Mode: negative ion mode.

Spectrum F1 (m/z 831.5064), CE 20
152.9929 34
223.0013 36 C6H8O7P-
241.0067 138
255.2314 181 C16H31O2-
256.2214 12
256.2364 29
259.0247 19 C13H7O6-
277.2173 189 C18H29O2-
278.2161 26
297.0355 22
315.0489 13
391.2268 77
413.2058 11
544.7401 11
553.2752 46 C25H46O11P-
554.2812 16
571.2997 19
831.5045 999 C43H76O13P- precursor
Assignment: C43H76O13P-; most likely C43H77O13P as [M-H]-. No structure assigned. tR 213 s.

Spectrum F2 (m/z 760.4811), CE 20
197.0605 31
205.2061 29
249.1856 221 C16H25O2-
250.1884 37
255.2330 999 C16H31O2-
255.2681 35
256.2373 49
275.1453 230 C20H19O-
293.1746 735 C17H25O4-
294.1818 122 C13H29NO4P-
295.1904 38
307.1682 82
307.1955 42
325.2044 926 C21H27NO2-•
326.1987 158 C17H28NO5-
326.2126 86 C21H28NO2-
726.2924 91
760.4771 961 C39H71NO11P- precursor
Assignment: C39H71NO11P-; most likely C39H72NO11P as [M-H]-. No structure assigned. tR 167 s.

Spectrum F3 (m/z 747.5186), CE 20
152.9939 52
171.0066 26
255.2328 999 C16H31O2-
256.2349 149
281.2479 425 C18H33O2-
282.2509 77
417.2330 33
509.2855 25
747.5194 699 C40H76O10P- precursor
Assignment: Composition C40H76O10P-; not identified further. tR 240 s.

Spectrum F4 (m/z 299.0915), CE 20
130.0415 53
135.0085 999
135.0192 440
136.0131 139
161.0225 152
161.0306 46
167.0359 37
211.0415 61
213.0133 38
213.2272 46
225.0493 95
227.0348 43 C13H7O4- (loss of C4H8O)
227.0515 40
269.0497 195
270.0492 47
283.0578 78
284.0719 73
299.0894 358 C17H15O5- precursor
Assignment: C17H15O5-; most likely C17H16O5 as [M-H]-. No structure assigned. tR 22 s.

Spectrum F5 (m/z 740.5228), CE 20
255.2333 129 C16H31O2-
256.2149 50
256.2325 26
277.2158 999 C18H29O2-
278.2182 112
279.2348 383
283.2641 397 C18H35O2-
284.2628 39
480.3200 25
Assignment: C41H75NO8P-; most likely C41H76NO8P as [M-H]-. No structure assigned. tR 262 s.

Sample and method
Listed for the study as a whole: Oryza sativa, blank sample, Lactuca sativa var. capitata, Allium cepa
Instrument: Waters Xevo G2 Q-Tof
This injection: organism: Arachis hypogaea; growth med: soil (promix and vermiculite); tissue: leaf, stem
Title: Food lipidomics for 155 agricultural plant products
